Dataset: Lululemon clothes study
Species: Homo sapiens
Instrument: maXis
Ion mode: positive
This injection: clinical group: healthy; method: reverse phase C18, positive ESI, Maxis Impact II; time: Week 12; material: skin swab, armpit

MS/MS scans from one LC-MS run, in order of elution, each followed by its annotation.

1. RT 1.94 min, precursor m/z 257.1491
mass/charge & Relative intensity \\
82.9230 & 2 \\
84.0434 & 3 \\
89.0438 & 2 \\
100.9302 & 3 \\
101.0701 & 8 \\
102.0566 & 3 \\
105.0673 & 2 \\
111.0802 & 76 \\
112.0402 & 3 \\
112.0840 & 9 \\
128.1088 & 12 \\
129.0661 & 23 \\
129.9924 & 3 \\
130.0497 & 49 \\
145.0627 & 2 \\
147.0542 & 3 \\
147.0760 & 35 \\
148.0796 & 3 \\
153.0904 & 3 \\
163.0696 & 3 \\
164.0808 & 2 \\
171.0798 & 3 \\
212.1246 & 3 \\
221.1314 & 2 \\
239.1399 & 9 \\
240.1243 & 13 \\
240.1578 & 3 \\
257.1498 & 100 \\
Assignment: Ion C12H21N2O4+, likely [M+H]+ of C12H20N2O4; structure open. Likely class: Carboxylic acids and derivatives.
Structure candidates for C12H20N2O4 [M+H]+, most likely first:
  N(2)-[(2E)-3-methylhex-2-enoyl]-glutamine, CCCC(C)=CC(=O)NC(CCC(N)=O)C(=O)O 0.30
  5-amino-2-(hept-2-enoylamino)-5-oxopentanoic acid, CCCCC=CC(=O)NC(CCC(N)=O)C(=O)O (in silico) 0.03
  not listed 0.67
Annotated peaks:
  101.0701 C4H9N2O+
  111.0802 C7H11O+
  128.1088 C7H14NO+
  129.0661 C5H9N2O2+
  130.0497 C5H8NO3+
  147.0760 C5H11N2O3+
  239.1399 C12H19N2O3+
  240.1243 C12H18NO4+
  257.1498 C12H21N2O4+ precursor

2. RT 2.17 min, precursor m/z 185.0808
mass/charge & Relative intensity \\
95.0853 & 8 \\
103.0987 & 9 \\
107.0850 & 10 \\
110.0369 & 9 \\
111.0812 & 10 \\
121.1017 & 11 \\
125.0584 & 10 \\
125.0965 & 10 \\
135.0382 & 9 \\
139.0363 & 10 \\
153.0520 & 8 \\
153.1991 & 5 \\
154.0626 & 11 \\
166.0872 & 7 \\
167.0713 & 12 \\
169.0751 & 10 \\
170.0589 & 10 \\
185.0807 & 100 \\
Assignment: Composition C9H13O4+; not identified further.
Annotated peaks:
  95.0853 C7H11+
  107.0850 C8H11+
  111.0812 C7H11O+
  125.0584 C7H9O2+
  167.0713 C9H11O3+
  185.0807 C9H13O4+ precursor

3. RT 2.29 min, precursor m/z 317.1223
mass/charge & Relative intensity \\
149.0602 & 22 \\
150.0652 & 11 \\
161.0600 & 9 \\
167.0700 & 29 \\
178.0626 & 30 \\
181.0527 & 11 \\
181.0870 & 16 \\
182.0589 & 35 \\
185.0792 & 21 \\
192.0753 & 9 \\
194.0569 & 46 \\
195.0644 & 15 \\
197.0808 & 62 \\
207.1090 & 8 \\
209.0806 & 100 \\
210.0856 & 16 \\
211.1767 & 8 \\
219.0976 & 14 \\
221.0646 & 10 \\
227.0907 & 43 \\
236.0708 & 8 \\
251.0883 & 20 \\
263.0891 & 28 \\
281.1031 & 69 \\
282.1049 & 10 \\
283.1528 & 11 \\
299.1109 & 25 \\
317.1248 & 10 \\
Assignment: Composition C14H21O8+; not identified further. Possibly formed in the source.
Annotated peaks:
  149.0602 C9H9O2+
  161.0600 C10H9O2+
  167.0700 C9H11O3+
  181.0870 C10H13O3+
  185.0792 C9H13O4+
  195.0644 C10H11O4+
  197.0808 C10H13O4+
  209.0806 C11H13O4+
  221.0646 C8H13O7+
  227.0907 C11H15O5+
  263.0891 C14H15O5+
  281.1031 C14H17O6+
  299.1109 C14H19O7+
  317.1248 C14H21O8+ precursor

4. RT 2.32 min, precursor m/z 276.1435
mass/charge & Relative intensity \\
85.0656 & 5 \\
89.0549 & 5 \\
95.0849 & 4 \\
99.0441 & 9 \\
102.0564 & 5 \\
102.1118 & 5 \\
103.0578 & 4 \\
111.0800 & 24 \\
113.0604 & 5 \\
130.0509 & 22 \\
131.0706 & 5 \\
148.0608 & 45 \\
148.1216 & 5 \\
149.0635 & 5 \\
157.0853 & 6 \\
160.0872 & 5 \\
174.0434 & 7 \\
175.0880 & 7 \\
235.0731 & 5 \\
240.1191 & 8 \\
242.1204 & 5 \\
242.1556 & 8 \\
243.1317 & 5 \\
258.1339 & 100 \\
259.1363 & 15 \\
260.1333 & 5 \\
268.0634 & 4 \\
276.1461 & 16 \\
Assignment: Ion C12H22NO6+, likely [M+H]+ of C12H21NO6; structure open. Likely class: Carboxylic acids and derivatives.
Structure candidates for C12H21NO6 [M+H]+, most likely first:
  CCCC(O)CCC(=O)NC(CCC(=O)O)C(=O)O (in silico) 0.08
  2-(3-hydroxyheptanoylamino)pentanedioic acid, CCCCC(O)CC(=O)NC(CCC(=O)O)C(=O)O (in silico) 0.08
  not listed 0.84
Annotated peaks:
  85.0656 C5H9O+
  95.0849 C7H11+
  99.0441 C5H7O2+
  102.0564 C4H8NO2+
  111.0800 C7H11O+
  113.0604 C6H9O2+
  130.0509 C5H8NO3+
  131.0706 C6H11O3+
  148.0608 C5H10NO4+
  157.0853 C8H13O3+
  258.1339 C12H20NO5+
  276.1461 C12H22NO6+ precursor

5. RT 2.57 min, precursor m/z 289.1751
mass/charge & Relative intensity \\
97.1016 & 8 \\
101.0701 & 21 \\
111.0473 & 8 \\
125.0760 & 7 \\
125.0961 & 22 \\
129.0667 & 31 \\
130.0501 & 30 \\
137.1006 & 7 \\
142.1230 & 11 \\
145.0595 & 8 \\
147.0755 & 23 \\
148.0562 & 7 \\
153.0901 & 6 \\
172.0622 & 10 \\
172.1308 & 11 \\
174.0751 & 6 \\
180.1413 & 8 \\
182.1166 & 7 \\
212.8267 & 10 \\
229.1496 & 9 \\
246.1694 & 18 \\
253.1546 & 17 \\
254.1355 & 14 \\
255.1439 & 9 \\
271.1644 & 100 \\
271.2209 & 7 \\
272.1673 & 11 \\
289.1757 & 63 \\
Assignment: Ion C13H25N2O5+, likely [M+H]+ of C13H24N2O5; structure open. Likely class: Carboxylic acids and derivatives.
Structure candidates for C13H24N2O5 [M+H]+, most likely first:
  5-amino-2-(3-hydroxyoctanoylamino)-5-oxopentanoic acid, CCCCCC(O)CC(=O)NC(CCC(N)=O)C(=O)O (in silico) 0.17
  CCCCC(C)(O)CC(=O)NC(CCC(N)=O)C(=O)O 0.06
  not listed 0.77
Annotated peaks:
  97.1016 C7H13+
  101.0701 C4H9N2O+
  125.0961 C8H13O+
  129.0667 C5H9N2O2+
  130.0501 C5H8NO3+
  142.1230 C8H16NO+
  145.0595 C5H9N2O3+
  147.0755 C5H11N2O3+
  153.0901 C9H13O2+
  172.0622 C7H10NO4+
  174.0751 C7H12NO4+
  182.1166 C10H16NO2+
  246.1694 C12H24NO4+
  253.1546 C13H21N2O3+
  271.1644 C13H23N2O4+
  289.1757 C13H25N2O5+ precursor

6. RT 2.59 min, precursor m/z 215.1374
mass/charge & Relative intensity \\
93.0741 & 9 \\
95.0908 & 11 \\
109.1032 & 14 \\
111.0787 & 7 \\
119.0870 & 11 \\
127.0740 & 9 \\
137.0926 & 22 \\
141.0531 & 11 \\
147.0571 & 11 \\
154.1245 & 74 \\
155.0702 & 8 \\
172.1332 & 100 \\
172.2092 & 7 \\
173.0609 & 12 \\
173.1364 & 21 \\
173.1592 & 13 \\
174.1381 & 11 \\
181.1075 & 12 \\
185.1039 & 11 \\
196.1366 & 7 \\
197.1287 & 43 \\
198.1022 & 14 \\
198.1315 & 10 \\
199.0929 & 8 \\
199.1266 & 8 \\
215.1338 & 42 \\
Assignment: Ion C10H19N2O3+, likely [M+H]+ of C10H18N2O3; structure open.
Structure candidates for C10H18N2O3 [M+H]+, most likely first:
  Dethiobiotin, CC1NC(=O)NC1CCCCCC(=O)O 0.37
  2-[1-[(carbamoylamino)methyl]cyclohexyl]acetic acid, NC(=O)NCC1(CC(=O)O)CCCCC1 0.16
  not listed 0.47
Annotated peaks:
  111.0787 C7H11O+
  119.0870 C9H11+
  127.0740 C7H11O2+
  137.0926 C4H13N2O3+
  141.0531 C7H9O3+
  154.1245 C9H16NO+
  155.0702 C8H11O3+
  172.1332 C9H18NO2+
  197.1287 C10H17N2O2+

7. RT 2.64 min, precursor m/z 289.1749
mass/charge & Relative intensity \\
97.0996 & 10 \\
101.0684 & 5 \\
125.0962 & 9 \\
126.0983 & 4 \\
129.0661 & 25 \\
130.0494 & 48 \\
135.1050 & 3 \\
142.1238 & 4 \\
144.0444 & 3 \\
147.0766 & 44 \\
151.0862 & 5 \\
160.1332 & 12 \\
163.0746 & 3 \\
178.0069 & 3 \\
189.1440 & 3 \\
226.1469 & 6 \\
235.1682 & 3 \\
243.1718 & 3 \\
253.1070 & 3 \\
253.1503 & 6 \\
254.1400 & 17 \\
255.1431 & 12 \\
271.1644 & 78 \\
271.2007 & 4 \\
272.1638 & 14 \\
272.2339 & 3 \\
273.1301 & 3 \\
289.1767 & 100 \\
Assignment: Ion C13H25N2O5+, likely [M+H]+ of C13H24N2O5; structure open. Likely class: Carboxylic acids and derivatives.
Structure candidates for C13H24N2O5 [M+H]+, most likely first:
  5-amino-2-(3-hydroxyoctanoylamino)-5-oxopentanoic acid, CCCCCC(O)CC(=O)NC(CCC(N)=O)C(=O)O (in silico) 0.17
  CCCCC(C)(O)CC(=O)NC(CCC(N)=O)C(=O)O 0.06
  not listed 0.77
Annotated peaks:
  97.0996 C7H13+
  125.0962 C8H13O+
  129.0661 C5H9N2O2+
  130.0494 C5H8NO3+
  142.1238 C8H16NO+
  144.0444 C9H6NO+
  147.0766 C5H11N2O3+
  151.0862 C8H11N2O+
  160.1332 C8H18NO2+
  163.0746 C10H11O2+
  254.1400 C13H20NO4+
  271.1644 C13H23N2O4+
  289.1767 C13H25N2O5+ precursor

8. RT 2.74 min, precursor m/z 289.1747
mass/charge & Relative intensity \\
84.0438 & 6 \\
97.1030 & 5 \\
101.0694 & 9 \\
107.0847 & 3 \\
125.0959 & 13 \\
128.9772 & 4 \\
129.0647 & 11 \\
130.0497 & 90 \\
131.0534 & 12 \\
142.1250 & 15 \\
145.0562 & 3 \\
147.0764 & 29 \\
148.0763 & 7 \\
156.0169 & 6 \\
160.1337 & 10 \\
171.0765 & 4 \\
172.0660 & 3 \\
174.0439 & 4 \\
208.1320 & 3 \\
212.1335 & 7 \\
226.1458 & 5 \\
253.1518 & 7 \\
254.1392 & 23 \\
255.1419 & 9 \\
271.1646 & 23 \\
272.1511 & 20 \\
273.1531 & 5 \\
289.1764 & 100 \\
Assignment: Ion C13H25N2O5+, likely [M+H]+ of C13H24N2O5; structure open.
Structure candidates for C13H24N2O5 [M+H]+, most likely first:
  5-amino-2-(3-hydroxyoctanoylamino)-5-oxopentanoic acid, CCCCCC(O)CC(=O)NC(CCC(N)=O)C(=O)O (in silico) 0.20
  not listed 0.80
Annotated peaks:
  84.0438 C4H6NO+
  97.1030 C7H13+
  101.0694 C4H9N2O+
  125.0959 C8H13O+
  129.0647 C5H9N2O2+
  130.0497 C5H8NO3+
  147.0764 C5H11N2O3+
  148.0763 C9H10NO+
  160.1337 C8H18NO2+
  171.0765 C7H11N2O3+
  226.1458 C12H20NO3+
  253.1518 C13H21N2O3+
  254.1392 C13H20NO4+
  271.1646 C13H23N2O4+
  272.1511 C13H22NO5+
  289.1764 C13H25N2O5+ precursor

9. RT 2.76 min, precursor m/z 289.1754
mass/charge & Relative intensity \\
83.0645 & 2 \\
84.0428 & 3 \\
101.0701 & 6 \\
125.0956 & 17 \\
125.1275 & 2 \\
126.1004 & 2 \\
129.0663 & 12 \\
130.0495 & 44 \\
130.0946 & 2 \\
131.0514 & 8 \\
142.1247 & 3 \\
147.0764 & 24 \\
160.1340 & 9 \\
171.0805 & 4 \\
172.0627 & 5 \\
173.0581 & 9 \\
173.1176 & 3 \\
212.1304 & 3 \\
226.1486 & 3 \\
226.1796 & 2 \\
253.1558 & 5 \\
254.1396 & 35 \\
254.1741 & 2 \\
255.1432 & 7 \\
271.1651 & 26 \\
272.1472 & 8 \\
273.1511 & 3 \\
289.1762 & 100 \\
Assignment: Ion C13H25N2O5+, likely [M+H]+ of C13H24N2O5; structure open. Likely class: Carboxylic acids and derivatives.
Structure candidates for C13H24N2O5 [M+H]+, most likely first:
  5-amino-2-(3-hydroxyoctanoylamino)-5-oxopentanoic acid, CCCCCC(O)CC(=O)NC(CCC(N)=O)C(=O)O (in silico) 0.18
  CCCCC(C)(O)CC(=O)NC(CCC(N)=O)C(=O)O 0.06
  not listed 0.76
Annotated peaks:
  84.0428 C4H6NO+
  101.0701 C4H9N2O+
  125.0956 C8H13O+
  129.0663 C5H9N2O2+
  130.0495 C5H8NO3+
  147.0764 C5H11N2O3+
  160.1340 C8H18NO2+
  171.0805 C12H11O+
  173.1176 C9H17O3+
  212.1304 C11H18NO3+
  253.1558 C13H21N2O3+
  254.1396 C13H20NO4+
  271.1651 C13H23N2O4+
  272.1472 C13H22NO5+
  289.1762 C13H25N2O5+ precursor

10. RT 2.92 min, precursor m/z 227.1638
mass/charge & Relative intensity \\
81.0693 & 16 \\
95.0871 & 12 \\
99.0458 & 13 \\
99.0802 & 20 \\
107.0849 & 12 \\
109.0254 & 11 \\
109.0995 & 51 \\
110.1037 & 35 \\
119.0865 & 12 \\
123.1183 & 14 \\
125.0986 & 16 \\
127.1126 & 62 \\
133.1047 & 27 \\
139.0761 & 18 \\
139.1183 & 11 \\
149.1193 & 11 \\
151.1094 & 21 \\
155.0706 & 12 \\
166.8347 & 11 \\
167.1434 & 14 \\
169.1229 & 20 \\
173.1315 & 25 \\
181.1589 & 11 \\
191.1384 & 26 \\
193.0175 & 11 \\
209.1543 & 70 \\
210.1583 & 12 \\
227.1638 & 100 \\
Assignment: Composition C13H23O3+; not identified further.
Annotated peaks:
  81.0693 C6H9+
  95.0871 C7H11+
  99.0458 C5H7O2+
  99.0802 C6H11O+
  107.0849 C8H11+
  109.0995 C8H13+
  119.0865 C9H11+
  123.1183 C9H15+
  127.1126 C8H15O+
  139.0761 C8H11O2+
  155.0706 C8H11O3+
  167.1434 C11H19O+
  169.1229 C10H17O2+
  173.1315 C13H17+
  181.1589 C12H21O+
  209.1543 C13H21O2+
  227.1638 C13H23O3+ precursor

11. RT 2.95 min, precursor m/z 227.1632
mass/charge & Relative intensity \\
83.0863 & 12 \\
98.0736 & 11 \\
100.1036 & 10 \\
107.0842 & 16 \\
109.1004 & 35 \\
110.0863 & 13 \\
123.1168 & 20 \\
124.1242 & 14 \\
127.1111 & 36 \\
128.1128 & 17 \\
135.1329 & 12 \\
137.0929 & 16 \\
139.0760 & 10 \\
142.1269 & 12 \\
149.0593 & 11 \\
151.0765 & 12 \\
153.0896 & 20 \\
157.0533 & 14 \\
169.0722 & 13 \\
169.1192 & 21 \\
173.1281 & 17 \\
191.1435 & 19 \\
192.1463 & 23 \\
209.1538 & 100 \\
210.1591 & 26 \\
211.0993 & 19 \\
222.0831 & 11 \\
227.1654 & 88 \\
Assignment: Composition C13H23O3+; not identified further.
Annotated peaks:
  83.0863 C6H11+
  107.0842 C8H11+
  109.1004 C8H13+
  123.1168 C9H15+
  127.1111 C8H15O+
  139.0760 C8H11O2+
  153.0896 C9H13O2+
  191.1435 C13H19O+
  209.1538 C13H21O2+
  227.1654 C13H23O3+ precursor

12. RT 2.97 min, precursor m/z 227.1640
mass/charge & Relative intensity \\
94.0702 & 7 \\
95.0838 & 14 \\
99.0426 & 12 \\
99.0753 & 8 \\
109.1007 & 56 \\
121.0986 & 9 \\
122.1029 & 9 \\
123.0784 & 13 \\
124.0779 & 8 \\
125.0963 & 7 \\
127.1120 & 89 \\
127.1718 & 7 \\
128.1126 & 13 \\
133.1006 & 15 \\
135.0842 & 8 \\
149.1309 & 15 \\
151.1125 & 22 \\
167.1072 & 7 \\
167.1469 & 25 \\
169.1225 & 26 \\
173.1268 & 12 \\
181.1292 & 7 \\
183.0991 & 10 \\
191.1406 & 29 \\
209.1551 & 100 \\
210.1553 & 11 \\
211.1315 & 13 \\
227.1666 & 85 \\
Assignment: Composition C13H23O3+; not identified further.
Annotated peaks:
  95.0838 C7H11+
  99.0426 C5H7O2+
  109.1007 C8H13+
  125.0963 C8H13O+
  127.1120 C8H15O+
  133.1006 C10H13+
  149.1309 C11H17+
  151.1125 C10H15O+
  167.1072 C10H15O2+
  169.1225 C10H17O2+
  209.1551 C13H21O2+
  211.1315 C12H19O3+
  227.1666 C13H23O3+ precursor

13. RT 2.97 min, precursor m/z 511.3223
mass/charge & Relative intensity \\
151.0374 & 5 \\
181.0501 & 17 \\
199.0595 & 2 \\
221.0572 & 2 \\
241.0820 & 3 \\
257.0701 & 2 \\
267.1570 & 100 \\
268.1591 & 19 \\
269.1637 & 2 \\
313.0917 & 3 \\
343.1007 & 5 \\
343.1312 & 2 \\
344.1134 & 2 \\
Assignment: Composition C26H48NaO8+; not identified further.
Annotated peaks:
  181.0501 C9H9O4+

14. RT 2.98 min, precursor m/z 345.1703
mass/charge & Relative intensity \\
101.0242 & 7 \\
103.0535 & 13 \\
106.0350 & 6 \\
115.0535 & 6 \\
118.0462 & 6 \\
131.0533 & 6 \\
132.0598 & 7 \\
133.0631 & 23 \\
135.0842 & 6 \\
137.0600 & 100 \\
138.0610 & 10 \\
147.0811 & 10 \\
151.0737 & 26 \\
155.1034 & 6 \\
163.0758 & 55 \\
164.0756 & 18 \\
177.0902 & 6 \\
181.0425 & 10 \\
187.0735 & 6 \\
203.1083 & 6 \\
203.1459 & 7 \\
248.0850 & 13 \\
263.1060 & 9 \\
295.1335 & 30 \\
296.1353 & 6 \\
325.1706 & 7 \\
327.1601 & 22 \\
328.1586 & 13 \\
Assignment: Composition C20H25O5+; not identified further.
Annotated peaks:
  101.0242 C4H5O3+
  103.0535 C8H7+
  115.0535 C9H7+
  133.0631 C9H9O+
  137.0600 C8H9O2+
  147.0811 C10H11O+
  151.0737 C9H11O2+
  163.0758 C10H11O2+
  177.0902 C11H13O2+
  187.0735 C12H11O2+
  203.1083 C13H15O2+
  263.1060 C18H15O2+
  295.1335 C19H19O3+
  327.1601 C20H23O4+

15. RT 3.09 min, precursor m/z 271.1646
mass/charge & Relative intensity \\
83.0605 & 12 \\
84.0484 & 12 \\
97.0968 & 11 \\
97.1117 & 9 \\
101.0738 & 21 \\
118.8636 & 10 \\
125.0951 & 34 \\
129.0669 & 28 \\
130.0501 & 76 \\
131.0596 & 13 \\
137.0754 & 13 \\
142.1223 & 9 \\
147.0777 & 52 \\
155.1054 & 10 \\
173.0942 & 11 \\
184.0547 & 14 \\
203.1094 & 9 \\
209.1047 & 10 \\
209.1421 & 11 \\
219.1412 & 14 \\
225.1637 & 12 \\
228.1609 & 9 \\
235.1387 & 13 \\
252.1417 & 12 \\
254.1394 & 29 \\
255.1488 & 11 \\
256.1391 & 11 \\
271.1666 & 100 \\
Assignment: Composition C13H23N2O4+; not identified further. Likely class: Carboxylic acids and derivatives.
Annotated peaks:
  83.0605 C4H7N2+
  125.0951 C8H13O+
  129.0669 C5H9N2O2+
  130.0501 C5H8NO3+
  131.0596 C8H7N2+
  142.1223 C8H16NO+
  147.0777 C5H11N2O3+
  155.1054 C9H15O2+
  228.1609 C12H22NO3+
  254.1394 C13H20NO4+
  271.1666 C13H23N2O4+ precursor

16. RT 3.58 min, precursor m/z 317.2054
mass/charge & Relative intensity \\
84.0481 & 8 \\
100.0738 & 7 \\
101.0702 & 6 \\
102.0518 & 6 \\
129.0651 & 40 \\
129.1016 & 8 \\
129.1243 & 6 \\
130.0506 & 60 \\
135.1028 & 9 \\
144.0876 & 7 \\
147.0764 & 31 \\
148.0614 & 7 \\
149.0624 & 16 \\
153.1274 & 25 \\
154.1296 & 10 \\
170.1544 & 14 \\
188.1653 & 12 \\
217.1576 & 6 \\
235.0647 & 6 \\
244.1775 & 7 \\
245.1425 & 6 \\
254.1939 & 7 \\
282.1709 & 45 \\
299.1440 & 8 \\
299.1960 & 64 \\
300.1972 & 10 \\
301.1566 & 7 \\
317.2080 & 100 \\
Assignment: Ion C15H29N2O5+, likely [M+H]+ of C15H28N2O5; structure open. Likely class: Carboxylic acids and derivatives.
Structure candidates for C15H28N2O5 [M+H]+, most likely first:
  3-hydroxydecanoyl glutamine, CCCCCCCC(O)CC(=O)NC(CCC(N)=O)C(=O)O (in silico) 0.09
  NC(=O)CCC(NC(=O)CCCCCCCCCO)C(=O)O (in silico) 0.04
  not listed 0.87
Annotated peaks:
  101.0702 C4H9N2O+
  129.0651 C5H9N2O2+
  129.1016 C6H13N2O+
  130.0506 C5H8NO3+
  135.1028 C6H15O3+
  147.0764 C5H11N2O3+
  148.0614 C5H10NO4+
  153.1274 C10H17O+
  170.1544 C10H20NO+
  188.1653 C10H22NO2+
  282.1709 C15H24NO4+
  299.1960 C15H27N2O4+
  317.2080 C15H29N2O5+ precursor

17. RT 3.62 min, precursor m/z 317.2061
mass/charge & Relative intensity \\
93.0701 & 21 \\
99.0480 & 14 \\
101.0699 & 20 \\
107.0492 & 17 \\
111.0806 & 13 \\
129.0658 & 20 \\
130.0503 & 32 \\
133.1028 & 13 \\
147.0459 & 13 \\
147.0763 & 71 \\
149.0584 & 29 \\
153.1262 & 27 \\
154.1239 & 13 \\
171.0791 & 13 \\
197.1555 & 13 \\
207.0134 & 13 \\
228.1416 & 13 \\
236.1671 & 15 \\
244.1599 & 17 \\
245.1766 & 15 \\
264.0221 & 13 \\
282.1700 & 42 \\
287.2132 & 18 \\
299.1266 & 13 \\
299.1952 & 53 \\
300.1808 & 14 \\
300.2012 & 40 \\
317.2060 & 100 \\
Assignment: Best ion formula, uncertain: C15H29N2O5+.
Annotated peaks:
  93.0701 C7H9+
  101.0699 C4H9N2O+
  107.0492 C7H7O+
  111.0806 C7H11O+
  129.0658 C5H9N2O2+
  130.0503 C5H8NO3+
  133.1028 C10H13+
  147.0459 C9H7O2+
  147.0763 C5H11N2O3+
  149.0584 C9H9O2+
  153.1262 C10H17O+
  154.1239 C9H16NO+
  171.0791 C12H11O+
  197.1555 C12H21O2+
  236.1671 C14H22NO2+
  245.1766 C13H25O4+
  282.1700 C15H24NO4+
  299.1952 C15H27N2O4+
  300.1808 C15H26NO5+
  317.2060 C15H29N2O5+ precursor

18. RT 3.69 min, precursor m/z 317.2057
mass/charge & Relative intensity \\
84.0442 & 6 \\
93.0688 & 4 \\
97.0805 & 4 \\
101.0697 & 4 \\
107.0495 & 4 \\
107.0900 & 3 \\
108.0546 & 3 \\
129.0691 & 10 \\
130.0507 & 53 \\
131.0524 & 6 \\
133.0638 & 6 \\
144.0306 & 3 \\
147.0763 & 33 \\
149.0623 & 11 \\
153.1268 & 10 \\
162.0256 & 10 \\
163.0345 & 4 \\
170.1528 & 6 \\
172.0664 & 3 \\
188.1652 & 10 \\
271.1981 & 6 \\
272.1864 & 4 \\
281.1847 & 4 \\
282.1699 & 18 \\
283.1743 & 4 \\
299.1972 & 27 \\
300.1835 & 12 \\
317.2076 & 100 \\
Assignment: Ion C15H29N2O5+, likely [M+H]+ of C15H28N2O5; structure open. Likely class: Carboxylic acids and derivatives.
Structure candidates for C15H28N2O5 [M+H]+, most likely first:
  3-hydroxydecanoyl glutamine, CCCCCCCC(O)CC(=O)NC(CCC(N)=O)C(=O)O (in silico) 0.09
  NC(=O)CCC(NC(=O)CCCCCCCCCO)C(=O)O (in silico) 0.04
  not listed 0.87
Annotated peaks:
  84.0442 C4H6NO+
  93.0688 C7H9+
  101.0697 C4H9N2O+
  107.0495 C7H7O+
  129.0691 C10H9+
  130.0507 C5H8NO3+
  133.0638 C9H9O+
  144.0306 C5H6NO4+
  147.0763 C5H11N2O3+
  153.1268 C10H17O+
  163.0345 C4H7N2O5+
  170.1528 C10H20NO+
  188.1652 C10H22NO2+
  272.1864 C14H26NO4+
  281.1847 C15H25N2O3+
  282.1699 C15H24NO4+
  299.1972 C15H27N2O4+
  300.1835 C15H26NO5+
  317.2076 C15H29N2O5+ precursor

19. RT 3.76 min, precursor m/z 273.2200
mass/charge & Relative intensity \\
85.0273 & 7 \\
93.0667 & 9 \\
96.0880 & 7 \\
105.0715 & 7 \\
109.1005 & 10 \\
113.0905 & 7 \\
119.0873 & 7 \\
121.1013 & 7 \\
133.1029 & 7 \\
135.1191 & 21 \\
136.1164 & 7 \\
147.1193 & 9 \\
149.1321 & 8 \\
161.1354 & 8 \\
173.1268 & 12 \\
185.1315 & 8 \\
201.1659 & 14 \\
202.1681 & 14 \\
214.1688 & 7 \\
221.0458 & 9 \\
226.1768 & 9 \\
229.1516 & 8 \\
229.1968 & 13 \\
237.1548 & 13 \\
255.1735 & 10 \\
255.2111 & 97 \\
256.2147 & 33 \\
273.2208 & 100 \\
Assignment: Composition C19H29O+; not identified further.
Annotated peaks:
  105.0715 C8H9+
  109.1005 C8H13+
  119.0873 C9H11+
  121.1013 C9H13+
  133.1029 C10H13+
  149.1321 C11H17+
  185.1315 C14H17+
  201.1659 C15H21+
  229.1968 C17H25+
  255.2111 C19H27+
  273.2208 C19H29O+ precursor

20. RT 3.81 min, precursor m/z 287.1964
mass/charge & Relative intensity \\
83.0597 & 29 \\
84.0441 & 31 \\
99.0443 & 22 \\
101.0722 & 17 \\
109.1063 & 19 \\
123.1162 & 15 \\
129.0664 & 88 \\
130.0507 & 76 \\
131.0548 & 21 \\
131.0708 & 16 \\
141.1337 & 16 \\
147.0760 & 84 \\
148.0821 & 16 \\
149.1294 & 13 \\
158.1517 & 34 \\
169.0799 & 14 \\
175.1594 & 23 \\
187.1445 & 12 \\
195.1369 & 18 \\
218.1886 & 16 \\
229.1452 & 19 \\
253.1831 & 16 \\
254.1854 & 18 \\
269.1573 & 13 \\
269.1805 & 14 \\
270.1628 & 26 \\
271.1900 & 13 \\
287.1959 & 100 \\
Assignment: Ion C14H27N2O4+, likely [M+H]+ of C14H26N2O4; structure open. Likely class: Carboxylic acids and derivatives.
Annotated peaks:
  83.0597 C4H7N2+
  84.0441 C4H6NO+
  99.0443 C5H7O2+
  101.0722 C4H9N2O+
  123.1162 C9H15+
  129.0664 C5H9N2O2+
  130.0507 C5H8NO3+
  147.0760 C5H11N2O3+
  149.1294 C6H17N2O2+
  187.1445 C9H19N2O2+
  195.1369 C12H19O2+
  229.1452 C12H21O4+
  287.1959 C14H27N2O4+ precursor

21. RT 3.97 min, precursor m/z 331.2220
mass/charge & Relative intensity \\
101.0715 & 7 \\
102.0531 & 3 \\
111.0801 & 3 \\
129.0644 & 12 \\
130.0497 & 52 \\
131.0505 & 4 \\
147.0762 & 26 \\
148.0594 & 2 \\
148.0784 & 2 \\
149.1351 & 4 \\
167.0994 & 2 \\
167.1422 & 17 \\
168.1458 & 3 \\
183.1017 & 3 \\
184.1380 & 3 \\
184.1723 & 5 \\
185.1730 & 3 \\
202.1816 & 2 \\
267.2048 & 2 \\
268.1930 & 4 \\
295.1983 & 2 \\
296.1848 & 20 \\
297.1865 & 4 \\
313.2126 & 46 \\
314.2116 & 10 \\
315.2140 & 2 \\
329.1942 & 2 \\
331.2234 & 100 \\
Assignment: Ion C16H31N2O5+, likely [M+H]+ of C16H30N2O5; structure open. Likely class: Carboxylic acids and derivatives.
Annotated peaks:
  101.0715 C4H9N2O+
  102.0531 C4H8NO2+
  111.0801 C7H11O+
  129.0644 C5H9N2O2+
  130.0497 C5H8NO3+
  147.0762 C5H11N2O3+
  148.0594 C5H10NO4+
  167.1422 C11H19O+
  183.1017 C10H15O3+
  202.1816 C11H24NO2+
  267.2048 C15H27N2O2+
  268.1930 C15H26NO3+
  295.1983 C16H27N2O3+
  296.1848 C16H26NO4+
  313.2126 C16H29N2O4+
  331.2234 C16H31N2O5+ precursor

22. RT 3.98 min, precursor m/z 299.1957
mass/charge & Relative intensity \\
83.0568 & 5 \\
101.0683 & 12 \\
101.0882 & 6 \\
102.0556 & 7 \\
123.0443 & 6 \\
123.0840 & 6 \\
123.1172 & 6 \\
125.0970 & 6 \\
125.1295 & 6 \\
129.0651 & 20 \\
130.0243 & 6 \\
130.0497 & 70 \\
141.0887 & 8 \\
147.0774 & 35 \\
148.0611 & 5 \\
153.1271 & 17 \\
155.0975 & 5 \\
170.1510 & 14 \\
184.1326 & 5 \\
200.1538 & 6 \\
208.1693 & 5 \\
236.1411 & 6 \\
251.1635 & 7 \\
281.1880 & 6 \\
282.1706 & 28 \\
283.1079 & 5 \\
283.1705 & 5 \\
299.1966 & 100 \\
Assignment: Ion C15H27N2O4+, likely [M+H]+ of C15H26N2O4; structure open. Likely class: Carboxylic acids and derivatives.
Annotated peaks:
  102.0556 C4H8NO2+
  123.0443 C7H7O2+
  123.1172 C9H15+
  125.0970 C8H13O+
  129.0651 C5H9N2O2+
  130.0497 C5H8NO3+
  147.0774 C5H11N2O3+
  148.0611 C5H10NO4+
  153.1271 C10H17O+
  184.1326 C10H18NO2+
  208.1693 C13H22NO+
  281.1880 C15H25N2O3+
  282.1706 C15H24NO4+
  299.1966 C15H27N2O4+ precursor
